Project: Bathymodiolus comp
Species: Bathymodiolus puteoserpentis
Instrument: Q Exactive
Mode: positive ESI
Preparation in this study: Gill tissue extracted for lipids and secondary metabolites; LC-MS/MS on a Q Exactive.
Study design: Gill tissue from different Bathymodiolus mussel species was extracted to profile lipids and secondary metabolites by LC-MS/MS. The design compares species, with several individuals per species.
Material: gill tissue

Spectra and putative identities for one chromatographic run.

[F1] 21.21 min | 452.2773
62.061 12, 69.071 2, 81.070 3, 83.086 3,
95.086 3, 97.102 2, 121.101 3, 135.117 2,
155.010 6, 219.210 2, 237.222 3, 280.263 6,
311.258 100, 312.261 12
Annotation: LPE 16:1, C21H42NO7P, [M+H]+; lysophosphatidylethanolamine by its class-specific fragments.

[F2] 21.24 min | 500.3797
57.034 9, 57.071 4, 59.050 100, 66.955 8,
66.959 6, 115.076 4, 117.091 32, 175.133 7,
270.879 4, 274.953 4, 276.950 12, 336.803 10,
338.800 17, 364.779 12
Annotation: [M+NH4]+ of C24H50O9: PPG (8), CC(O)COC(C)COC(C)COC(C)COC(C)COC(C)COC(C)COC(C)CO, or an isomer much like it. Class: Organooxygen compounds.
Structure candidates for C24H50O9 [M+NH4]+, most likely first: PPG (8), CC(O)COC(C)COC(C)COC(C)COC(C)COC(C)COC(C)COC(C)CO 39% | CC(O)COC(C)COC(C)COC(C)COCC(C)OCC(C)OCC(C)OCC(C)O 10% | none of these 51%

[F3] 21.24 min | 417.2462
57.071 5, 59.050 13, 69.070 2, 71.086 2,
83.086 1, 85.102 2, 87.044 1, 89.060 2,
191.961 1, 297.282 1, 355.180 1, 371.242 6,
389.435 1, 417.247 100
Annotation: The ion is best explained as C25H37O3S+.

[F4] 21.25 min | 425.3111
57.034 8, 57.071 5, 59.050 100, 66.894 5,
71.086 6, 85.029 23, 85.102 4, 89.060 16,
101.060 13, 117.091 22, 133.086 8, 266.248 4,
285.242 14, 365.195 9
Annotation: [M+H]+ of C21H44O8: PPG (7), CC(O)COC(C)COC(C)COC(C)COC(C)COC(C)COC(C)CO, or an isomer much like it. Class: Organooxygen compounds.
Structure candidates for C21H44O8 [M+H]+, most likely first: PPG (7), CC(O)COC(C)COC(C)COC(C)COC(C)COC(C)COC(C)CO 35% | CC(O)COCC(C)OCC(C)OCC(C)OCC(C)OCC(C)OCC(C)O 3% | none of these 62%

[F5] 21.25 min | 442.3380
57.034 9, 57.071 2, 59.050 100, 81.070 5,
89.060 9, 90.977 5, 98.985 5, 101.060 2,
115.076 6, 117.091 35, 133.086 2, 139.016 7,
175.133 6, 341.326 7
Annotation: [M+NH4]+ of C21H44O8: PPG (7), CC(O)COC(C)COC(C)COC(C)COC(C)COC(C)COC(C)CO, or an isomer much like it. Class: Organooxygen compounds.
Structure candidates for C21H44O8 [M+NH4]+, most likely first: PPG (7), CC(O)COC(C)COC(C)COC(C)COC(C)COC(C)COC(C)CO 34% | CC(O)COCC(C)OCC(C)OCC(C)OCC(C)OCC(C)OCC(C)O 6% | none of these 60%

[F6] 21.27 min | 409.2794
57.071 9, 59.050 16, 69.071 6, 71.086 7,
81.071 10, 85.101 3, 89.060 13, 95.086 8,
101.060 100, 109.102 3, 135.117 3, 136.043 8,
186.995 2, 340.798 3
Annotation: Likely formula C20H40O8 ([M+H]+, ion C20H41O8+). Class: Carboxylic acids and derivatives.

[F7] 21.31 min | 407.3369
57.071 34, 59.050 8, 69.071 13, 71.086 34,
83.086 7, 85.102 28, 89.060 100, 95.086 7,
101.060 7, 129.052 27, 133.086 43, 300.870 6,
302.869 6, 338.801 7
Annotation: Likely formula C22H46O6 ([M+H]+, ion C22H47O6+). Class: Organooxygen compounds.
Structure candidates for C22H46O6 [M+H]+, most likely first: Laureth-5, CCCCCCCCCCCCOCCOCCOCCOCCOCCO 30% | CCCCCCCCC(C)CCOCCOCCOCCOCCOCCO 4% | none of these 66%

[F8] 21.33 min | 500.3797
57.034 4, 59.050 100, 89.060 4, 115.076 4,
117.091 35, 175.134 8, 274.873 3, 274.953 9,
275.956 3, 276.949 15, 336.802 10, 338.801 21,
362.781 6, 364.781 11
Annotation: [M+NH4]+ of C24H50O9: PPG (8), CC(O)COC(C)COC(C)COC(C)COC(C)COC(C)COC(C)COC(C)CO, or an isomer much like it. Class: Organooxygen compounds.
Structure candidates for C24H50O9 [M+NH4]+, most likely first: PPG (8), CC(O)COC(C)COC(C)COC(C)COC(C)COC(C)COC(C)COC(C)CO 40% | CC(O)COC(C)COC(C)COC(C)COCC(C)OCC(C)OCC(C)OCC(C)O 10% | none of these 50%

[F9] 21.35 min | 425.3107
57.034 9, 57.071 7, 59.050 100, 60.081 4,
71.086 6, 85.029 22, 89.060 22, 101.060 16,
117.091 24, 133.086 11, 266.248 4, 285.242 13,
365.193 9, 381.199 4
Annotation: Formula C21H44O8, ion [M+H]+. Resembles PPG (7) (CC(O)COC(C)COC(C)COC(C)COC(C)COC(C)COC(C)CO) but not peak for peak; possibly an isomer. (Organic oxygen compounds / Organooxygen compounds)

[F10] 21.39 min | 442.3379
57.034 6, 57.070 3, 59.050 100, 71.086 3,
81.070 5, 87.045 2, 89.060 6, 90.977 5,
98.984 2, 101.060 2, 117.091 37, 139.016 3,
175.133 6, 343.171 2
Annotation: [M+NH4]+ of C21H44O8: PPG (7), CC(O)COC(C)COC(C)COC(C)COC(C)COC(C)COC(C)CO, or an isomer much like it. Class: Organooxygen compounds.
Structure candidates for C21H44O8 [M+NH4]+, most likely first: PPG (7), CC(O)COC(C)COC(C)COC(C)COC(C)COC(C)COC(C)CO 34% | CC(O)COCC(C)OCC(C)OCC(C)OCC(C)OCC(C)OCC(C)O 6% | none of these 60%

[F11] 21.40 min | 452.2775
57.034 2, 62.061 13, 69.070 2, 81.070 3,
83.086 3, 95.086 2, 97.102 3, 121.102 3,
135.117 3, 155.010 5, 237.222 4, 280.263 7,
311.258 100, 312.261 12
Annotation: Lipid: LPE 16:1 (C21H42NO7P, [M+H]+).

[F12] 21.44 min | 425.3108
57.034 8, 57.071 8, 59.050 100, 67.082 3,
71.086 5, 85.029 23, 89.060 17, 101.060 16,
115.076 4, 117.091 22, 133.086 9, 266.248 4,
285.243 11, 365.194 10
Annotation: [M+H]+ of C21H44O8. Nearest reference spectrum PPG (7), C(C)(O)COC(C)COC(C)COC(C)COC(C)COC(C)COC(C)CO; the fit is partial, so an isomer is as likely. (Organooxygen compounds)

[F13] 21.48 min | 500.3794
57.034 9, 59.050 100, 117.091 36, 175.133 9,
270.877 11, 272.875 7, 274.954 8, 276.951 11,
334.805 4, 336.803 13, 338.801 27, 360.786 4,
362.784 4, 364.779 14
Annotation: Peaks explained: 117.091 C6H13O2+, 59.050 C3H7O+. [M+NH4]+ of C24H50O9: PPG (8), CC(O)COC(C)COC(C)COC(C)COC(C)COC(C)COC(C)COC(C)CO, or an isomer much like it. Class: Organooxygen compounds.
Structure candidates for C24H50O9 [M+NH4]+, most likely first: PPG (8), CC(O)COC(C)COC(C)COC(C)COC(C)COC(C)COC(C)COC(C)CO 40% | CC(O)COC(C)COC(C)COC(C)COCC(C)OCC(C)OCC(C)OCC(C)O 10% | none of these 50%

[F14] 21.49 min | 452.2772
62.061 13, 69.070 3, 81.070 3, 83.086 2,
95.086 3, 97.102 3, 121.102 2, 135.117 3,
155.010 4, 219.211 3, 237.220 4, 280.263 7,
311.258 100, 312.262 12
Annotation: Level 3: LPE 16:1 | C21H42NO7P | [M+H]+.

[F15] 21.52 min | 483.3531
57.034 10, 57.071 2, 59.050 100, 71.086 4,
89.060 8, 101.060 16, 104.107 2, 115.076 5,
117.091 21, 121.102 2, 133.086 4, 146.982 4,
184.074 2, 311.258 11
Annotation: Tentative: PPG (8) (C24H50O9, [M+H]+), CC(O)COC(C)COC(C)COC(C)COC(C)COC(C)COC(C)COC(C)CO, or a close isomer. (Organooxygen compounds)

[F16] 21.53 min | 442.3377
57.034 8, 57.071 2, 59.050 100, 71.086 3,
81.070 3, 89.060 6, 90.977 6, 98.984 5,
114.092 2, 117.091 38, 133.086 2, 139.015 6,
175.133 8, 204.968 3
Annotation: [M+NH4]+ of C21H44O8: PPG (7), CC(O)COC(C)COC(C)COC(C)COC(C)COC(C)COC(C)CO, or an isomer much like it. Class: Organooxygen compounds.
Structure candidates for C21H44O8 [M+NH4]+, most likely first: PPG (7), CC(O)COC(C)COC(C)COC(C)COC(C)COC(C)COC(C)CO 33% | CC(O)COCC(C)OCC(C)OCC(C)OCC(C)OCC(C)OCC(C)O 6% | none of these 61%

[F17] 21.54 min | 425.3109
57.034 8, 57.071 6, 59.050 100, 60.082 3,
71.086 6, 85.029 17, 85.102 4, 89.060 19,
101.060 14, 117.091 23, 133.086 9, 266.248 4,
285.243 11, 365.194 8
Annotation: Tentative: PPG (7) (C21H44O8, [M+H]+), CC(O)COC(C)COC(C)COC(C)COC(C)COC(C)COC(C)CO, or a close isomer. Compound class: Organic oxygen compounds > Organooxygen compounds.

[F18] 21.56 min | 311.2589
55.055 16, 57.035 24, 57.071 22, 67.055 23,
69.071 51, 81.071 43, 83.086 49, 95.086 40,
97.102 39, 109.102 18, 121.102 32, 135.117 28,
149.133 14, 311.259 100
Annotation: The ion is C19H35O3+. Class: Glycerolipids. May be an in-source fragment.

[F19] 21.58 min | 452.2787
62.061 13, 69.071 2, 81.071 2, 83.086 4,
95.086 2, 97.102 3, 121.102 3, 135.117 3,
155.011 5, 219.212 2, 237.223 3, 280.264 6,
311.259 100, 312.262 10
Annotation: Fragments: 311.259 C19H35O3+, 62.061 C2H8NO+. Level 3: LPE 16:1 | C21H42NO7P | [M+H]+.

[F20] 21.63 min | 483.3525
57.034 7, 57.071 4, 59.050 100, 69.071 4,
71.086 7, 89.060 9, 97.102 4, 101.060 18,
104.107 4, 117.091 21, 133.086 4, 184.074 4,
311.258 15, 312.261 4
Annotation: Peaks explained: 117.091 C6H13O2+, 59.050 C3H7O+, 57.034 C3H5O+. Tentative: PPG (8) (C24H50O9, [M+H]+), CC(O)COC(C)COC(C)COC(C)COC(C)COC(C)COC(C)COC(C)CO, or a close isomer. Class: Organic oxygen compounds / Organooxygen compounds.

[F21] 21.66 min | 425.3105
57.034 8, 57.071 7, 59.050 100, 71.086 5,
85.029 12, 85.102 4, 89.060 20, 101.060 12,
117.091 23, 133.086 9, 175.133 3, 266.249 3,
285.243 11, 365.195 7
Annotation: Fragment formulas: 117.091 C6H13O2+, 89.060 C4H9O2+, 59.050 C3H7O+. Formula C21H44O8, ion [M+H]+. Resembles PPG (7) (CC(O)COC(C)COC(C)COC(C)COC(C)COC(C)COC(C)CO) but not peak for peak; possibly an isomer. Compound class: Organic oxygen compounds > Organooxygen compounds.

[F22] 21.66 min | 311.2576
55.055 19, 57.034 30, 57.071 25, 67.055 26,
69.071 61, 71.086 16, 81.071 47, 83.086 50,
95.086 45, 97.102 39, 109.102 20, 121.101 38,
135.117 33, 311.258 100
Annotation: Assigned ions: 95.086 C7H11+, 83.086 C6H11+, 81.071 C6H9+, 69.071 C5H9+. The ion is C19H35O3+. Class: Glycerolipids.

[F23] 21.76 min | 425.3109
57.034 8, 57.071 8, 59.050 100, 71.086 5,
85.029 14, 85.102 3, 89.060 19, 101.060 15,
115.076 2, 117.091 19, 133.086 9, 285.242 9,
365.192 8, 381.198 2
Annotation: C21H44O8, [M+H]+: PPG (7) or an isomer (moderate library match). CC(O)COC(C)COC(C)COC(C)COC(C)COC(C)COC(C)CO. (Organic oxygen compounds / Organooxygen compounds)

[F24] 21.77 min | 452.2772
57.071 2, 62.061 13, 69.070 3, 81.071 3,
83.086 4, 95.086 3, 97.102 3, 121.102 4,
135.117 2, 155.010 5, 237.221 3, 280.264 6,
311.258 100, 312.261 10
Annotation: Fragments are those of a lysophosphatidylethanolamine. Mass fits LPE 16:1, C21H42NO7P, as [M+H]+. The chain is known only by its carbons and double bonds.

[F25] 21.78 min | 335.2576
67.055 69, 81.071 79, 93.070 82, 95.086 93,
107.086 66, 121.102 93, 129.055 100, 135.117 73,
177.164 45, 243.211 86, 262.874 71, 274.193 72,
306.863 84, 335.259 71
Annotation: Fragment formulas: 243.211 C18H27+, 129.055 C6H9O3+, 121.102 C9H13+, 95.086 C7H11+. The ion is C21H35O3+.

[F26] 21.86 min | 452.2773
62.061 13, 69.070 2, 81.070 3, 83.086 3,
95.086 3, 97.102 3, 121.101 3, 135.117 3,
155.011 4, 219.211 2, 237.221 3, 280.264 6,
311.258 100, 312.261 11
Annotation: LPE 16:1, C21H42NO7P, [M+H]+; lysophosphatidylethanolamine by its class-specific fragments.

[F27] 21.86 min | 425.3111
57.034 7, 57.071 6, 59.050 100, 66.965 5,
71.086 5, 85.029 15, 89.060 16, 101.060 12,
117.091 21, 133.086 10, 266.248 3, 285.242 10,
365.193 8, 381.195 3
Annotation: [M+H]+ of C21H44O8: PPG (7), CC(O)COC(C)COC(C)COC(C)COC(C)COC(C)COC(C)CO, or an isomer much like it. Class: Organooxygen compounds.
Structure candidates for C21H44O8 [M+H]+, most likely first: PPG (7), CC(O)COC(C)COC(C)COC(C)COC(C)COC(C)COC(C)CO 36% | CC(O)COCC(C)OCC(C)OCC(C)OCC(C)OCC(C)OCC(C)O 3% | none of these 61%

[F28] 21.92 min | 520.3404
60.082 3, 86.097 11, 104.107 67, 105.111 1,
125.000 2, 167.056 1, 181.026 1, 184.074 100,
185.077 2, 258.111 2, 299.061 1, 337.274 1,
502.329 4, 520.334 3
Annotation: lysophosphatidylcholine; LPC 18:2; C26H50NO7P; [M+H]+. The chain is known only by its carbons and double bonds.

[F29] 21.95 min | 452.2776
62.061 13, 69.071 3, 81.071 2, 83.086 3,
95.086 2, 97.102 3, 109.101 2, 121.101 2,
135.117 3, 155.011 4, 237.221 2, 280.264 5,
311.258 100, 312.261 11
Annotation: [M+H]+ of LPE 16:1, C21H42NO7P (rule-based lipid annotation).

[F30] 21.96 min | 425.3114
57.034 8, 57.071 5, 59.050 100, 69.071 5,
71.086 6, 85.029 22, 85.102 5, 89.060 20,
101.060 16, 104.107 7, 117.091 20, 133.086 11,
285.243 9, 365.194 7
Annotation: [M+H]+ of C21H44O8: PPG (7), CC(O)COC(C)COC(C)COC(C)COC(C)COC(C)COC(C)CO, or an isomer much like it. Class: Organooxygen compounds.
Structure candidates for C21H44O8 [M+H]+, most likely first: PPG (7), CC(O)COC(C)COC(C)COC(C)COC(C)COC(C)COC(C)CO 35% | CC(O)COCC(C)OCC(C)OCC(C)OCC(C)OCC(C)OCC(C)O 3% | none of these 62%

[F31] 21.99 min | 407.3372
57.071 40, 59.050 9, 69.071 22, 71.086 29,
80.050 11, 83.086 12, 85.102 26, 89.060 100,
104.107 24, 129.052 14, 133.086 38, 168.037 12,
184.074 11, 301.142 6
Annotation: Main product ions: 85.102 C6H13+, 71.086 C5H11+, 69.071 C5H9+, 57.071 C4H9+. Likely formula C22H46O6 ([M+H]+, ion C22H47O6+). Class: Organooxygen compounds.
Structure candidates for C22H46O6 [M+H]+, most likely first: Laureth-5, CCCCCCCCCCCCOCCOCCOCCOCCOCCO 30% | CCCCCCCCC(C)CCOCCOCCOCCOCCOCCO 4% | none of these 66%

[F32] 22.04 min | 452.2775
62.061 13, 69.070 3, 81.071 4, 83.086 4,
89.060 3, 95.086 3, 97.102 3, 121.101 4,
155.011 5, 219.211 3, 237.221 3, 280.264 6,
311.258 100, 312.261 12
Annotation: [M+H]+ of LPE 16:1, C21H42NO7P (rule-based lipid annotation).

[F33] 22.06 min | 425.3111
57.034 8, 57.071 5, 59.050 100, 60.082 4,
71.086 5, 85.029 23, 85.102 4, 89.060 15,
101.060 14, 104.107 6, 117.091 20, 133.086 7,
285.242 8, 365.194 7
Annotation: [M+H]+ of C21H44O8: PPG (7), CC(O)COC(C)COC(C)COC(C)COC(C)COC(C)COC(C)CO, or an isomer much like it. Class: Organooxygen compounds.
Structure candidates for C21H44O8 [M+H]+, most likely first: PPG (7), CC(O)COC(C)COC(C)COC(C)COC(C)COC(C)COC(C)CO 36% | CC(O)COCC(C)OCC(C)OCC(C)OCC(C)OCC(C)OCC(C)O 3% | none of these 61%
